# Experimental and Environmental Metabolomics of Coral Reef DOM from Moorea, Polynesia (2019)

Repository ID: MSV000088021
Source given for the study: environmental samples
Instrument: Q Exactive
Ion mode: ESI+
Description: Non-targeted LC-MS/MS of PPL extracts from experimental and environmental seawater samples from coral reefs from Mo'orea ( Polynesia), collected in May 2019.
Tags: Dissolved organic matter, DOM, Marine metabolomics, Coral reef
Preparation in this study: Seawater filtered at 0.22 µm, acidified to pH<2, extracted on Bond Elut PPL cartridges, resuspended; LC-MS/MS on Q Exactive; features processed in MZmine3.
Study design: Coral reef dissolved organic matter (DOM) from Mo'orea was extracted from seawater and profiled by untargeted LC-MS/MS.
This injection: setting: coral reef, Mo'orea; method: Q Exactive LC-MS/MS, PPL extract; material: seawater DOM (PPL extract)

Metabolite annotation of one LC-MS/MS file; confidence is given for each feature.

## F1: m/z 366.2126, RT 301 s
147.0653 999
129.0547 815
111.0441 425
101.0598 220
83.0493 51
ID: Ion C16H32NO8+, likely [M+NH4]+ of C16H28O8; structure open.
Assigned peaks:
- m/z 83.0493 C5H7O+
- m/z 101.0598 C5H9O2+
- m/z 111.0441 C6H7O2+

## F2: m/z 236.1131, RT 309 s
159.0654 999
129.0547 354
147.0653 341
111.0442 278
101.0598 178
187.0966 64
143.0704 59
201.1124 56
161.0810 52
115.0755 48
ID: Ion C9H18NO6+, likely [M+NH4]+ of C9H14O6; structure open.
Assigned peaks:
- m/z 101.0598 C5H9O2+ (C4H9NO4 lost)
- m/z 111.0442 C6H7O2+ (C3H11NO4 lost)
- m/z 115.0755 C6H11O2+ (C3H7NO4 lost)
- m/z 143.0704 C7H11O3+ (C2H7NO3 lost)
- m/z 159.0654 C7H11O4+ (C2H7NO2 lost)
- m/z 161.0810 C7H13O4+ (C2H5NO2 lost)
Chance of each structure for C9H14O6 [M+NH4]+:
- triacetin, CC(=O)OCC(COC(C)=O)OC(C)=O: 0.24
- 1,1-diacetyloxypropan-2-yl acetate, CC(=O)OC(C)C(OC(C)=O)OC(C)=O: 0.09
- 6-(acetyloxymethoxy)-6-oxohexanoic acid, CC(=O)OCOC(=O)CCCCC(=O)O: 0.09
- 3,3-diacetyloxypropyl acetate, CC(=O)OCCC(OC(C)=O)OC(C)=O: 0.05
- not listed: 0.53

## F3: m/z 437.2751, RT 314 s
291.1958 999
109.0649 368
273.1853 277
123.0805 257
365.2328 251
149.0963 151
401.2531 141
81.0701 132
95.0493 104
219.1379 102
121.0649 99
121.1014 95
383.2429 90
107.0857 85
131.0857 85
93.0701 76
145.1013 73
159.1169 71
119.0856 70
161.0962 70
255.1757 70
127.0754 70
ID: Ion C21H41O9+, likely [M+H]+ of C21H40O9; structure open.
Assigned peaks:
- m/z 81.0701 C6H9+
- m/z 93.0701 C7H9+
- m/z 95.0493 C6H7O+
- m/z 107.0857 C8H11+
- m/z 109.0649 C7H9O+
- m/z 119.0856 C9H11+
- m/z 121.0649 C8H9O+
- m/z 121.1014 C9H13+
- m/z 123.0805 C8H11O+
- m/z 127.0754 C7H11O2+
- m/z 131.0857 C10H11+
- m/z 145.1013 C11H13+
- m/z 149.0963 C10H13O+
- m/z 159.1169 C12H15+
- m/z 161.0962 C11H13O+
- m/z 219.1379 C14H19O2+
- m/z 273.1853 C18H25O2+ (C3H16O7 lost)
- m/z 291.1958 C18H27O3+ (C3H14O6 lost)
- m/z 365.2328 C21H33O5+ (H8O4 lost)
- m/z 383.2429 C21H35O6+ (3 H2O lost)
- m/z 401.2531 C21H37O7+ (2 H2O lost)

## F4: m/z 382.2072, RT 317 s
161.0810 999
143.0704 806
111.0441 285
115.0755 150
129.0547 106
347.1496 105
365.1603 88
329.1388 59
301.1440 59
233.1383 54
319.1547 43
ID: Ion C16H32NO9+, likely [M+NH4]+ of C16H28O9; structure open.
Assigned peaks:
- m/z 111.0441 C6H7O2+
- m/z 115.0755 C6H11O2+
- m/z 143.0704 C7H11O3+
- m/z 161.0810 C7H13O4+
- m/z 233.1383 C11H21O5+ (C5H11NO4 lost)

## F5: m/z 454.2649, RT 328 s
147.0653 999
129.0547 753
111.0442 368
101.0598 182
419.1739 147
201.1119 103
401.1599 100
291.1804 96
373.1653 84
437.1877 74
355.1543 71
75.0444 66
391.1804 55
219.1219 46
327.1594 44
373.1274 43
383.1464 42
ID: Ion formula C20H40NO10+; adduct and structure open. Class: Fatty Acyls.
Assigned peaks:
- m/z 75.0444 C3H7O2+
- m/z 101.0598 C5H9O2+
- m/z 111.0442 C6H7O2+
- m/z 201.1119 C10H17O4+
- m/z 219.1219 C10H19O5+
- m/z 291.1804 C14H27O6+ (C6H13NO4 lost)
